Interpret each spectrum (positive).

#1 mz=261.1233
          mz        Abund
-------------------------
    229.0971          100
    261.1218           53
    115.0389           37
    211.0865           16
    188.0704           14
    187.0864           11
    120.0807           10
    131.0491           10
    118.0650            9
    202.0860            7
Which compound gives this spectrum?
Unknown. tR 3.1 min.

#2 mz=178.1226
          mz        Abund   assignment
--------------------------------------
    178.1222          100  precursor
    105.0700           58 C8H9+ (C3H7NO lost)
     91.0543           16 C7H7+ (C4H9NO lost)
    122.0965            9 C8H12N+ (C3H4O lost)
    136.0760            4 C8H10NO+ (C3H6 lost)
    119.0493            4
    119.0855            4 C9H11+ (C2H5NO lost)
    120.0810            2 C8H10N+ (C3H6O lost)
    136.1119            2 C9H14N+ (C2H2O lost)
     88.0216            2
What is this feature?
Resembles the [M+H]+ spectrum of C3 1 N-Acyl 2-phenylethylamine (C=CC(=O)NCCc1ccccc1, m/z 176.1070); the precursor differs by +H2. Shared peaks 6, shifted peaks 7. Ion C11H16NO+, neutral C11H15NO. Suggests two more hydrogens (a reduced form). Treat the relationship as a lead only. tR 2.8 min.

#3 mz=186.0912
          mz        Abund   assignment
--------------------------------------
    186.0905          100  precursor
    118.0651           27 C8H8N+ (C4H4O lost)
    158.0964           21 C11H12N+ (CO lost)
    168.0807           11 C12H10N+ (H2O lost)
     84.9598            6
    143.0724            5   C10H9N+•
    102.0913            4
    128.0620            4    C10H8+•
    163.0018            3
    141.0696            3 C11H9+ (CH3NO lost)
What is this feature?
Composition C12H12NO+; not identified further. (p = 0.99). tR 3.5 min.
Structure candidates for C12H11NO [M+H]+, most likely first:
  N-(2-ethynylphenyl)cyclopropanecarboxamide, C#Cc1ccccc1NC(=O)C1CC1, p=16%
  N-(2-ethynylphenyl)but-2-enamide, C#Cc1ccccc1NC(=O)C=CC, p=9%
  other, p=75%

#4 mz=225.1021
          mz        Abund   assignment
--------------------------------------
    225.1021          100  precursor
    147.0553           32 C8H7N2O+ (C6H6 lost)
     83.0493            4     C5H7O+
    104.0494            3     C7H6N+
     91.0542            3      C7H7+
    207.0553            3
    109.1012            2
     95.0855            2
    179.0604            2 C12H7N2+ (C2H6O lost)
    149.1323            1
Annotation?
Best ion formula, uncertain: C14H13N2O+. (p = 0.82). tR 3.3 min.

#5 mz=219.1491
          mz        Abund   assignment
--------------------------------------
    219.1495          100  precursor
    174.1276           40 C12H16N+ (CH3NO lost)
    134.0964           10 C9H12N+ (C4H7NO lost)
    158.0963            9 C11H12N+ (C2H7NO lost)
    163.1321            8
    202.1588            7
    120.0807            7 C8H10N+ (C5H9NO lost)
    191.1542            7 C12H19N2+ (CO lost)
    108.0807            6    C7H10N+
    160.1121            6 C11H14N+ (C2H5NO lost)
Identity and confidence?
Ion C13H19N2O+, likely [M+H]+ of C13H18N2O; structure open. (p = 0.80). tR 3.1 min.

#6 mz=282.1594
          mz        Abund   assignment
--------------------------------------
    282.1602          100  precursor
    157.0761           15   C10H9N2+
    185.0705            3 C11H9N2O+ (C6H11N lost)
     81.0701            3      C6H9+
    130.0653            2     C9H8N+
    239.1547            2 C16H19N2+ (HNCO lost)
    225.0903            2 C13H11N3O+•
    255.1492            1 C16H19N2O+ (HCN lost)
    213.0657            1
    265.1335            1 C17H17N2O+ (NH3 lost)
Annotation?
Ion C17H20N3O+, likely [M+H]+ of C17H19N3O; structure open. (p = 0.74). tR 3.8 min.
Structure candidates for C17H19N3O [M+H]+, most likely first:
  CC(C)CCc1nc(O)c(C=C2C=Nc3ccccc32)[nH]1 (in silico), p=8%
  CCCCCc1nc(O)c(C=C2C=Nc3ccccc32)[nH]1 (in silico), p=3%
  other, p=89%

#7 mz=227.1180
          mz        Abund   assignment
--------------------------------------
    227.1181          100  precursor
    149.0710           51 C8H9N2O+ (C6H6 lost)
    121.0760            6    C7H9N2+
     86.0965            5
    115.0390            4
    210.1278            3
     91.0543            3      C7H7+
    212.1307            3
    179.1183            2
    149.1070            2
What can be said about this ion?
Best ion formula, uncertain: C14H15N2O+. (p = 0.86). tR 2.8 min.

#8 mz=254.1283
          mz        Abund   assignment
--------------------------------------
    254.1298          100  precursor
    187.0864           15 C11H11N2O+ (C4H5N lost)
    109.0761            5    C6H9N2+
    236.1655            2
    227.1194            2
    236.1085            2
    209.1085            2
    118.0654            2     C8H8N+
    176.0825            2 C9H10N3O+ (C6H6 lost)
    237.1037            2
What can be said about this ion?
Ion C15H16N3O+, likely [M+H]+ of C15H15N3O; structure open. (p = 0.72). tR 3.4 min.

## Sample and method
Source: Homo sapiens
MS platform: Q Exactive
Material: tooth powder
Method: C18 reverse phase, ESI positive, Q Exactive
Clinical group: no disease reported
Extract: methanol-water (1:1)
Dataset: phase2 1000 teeth
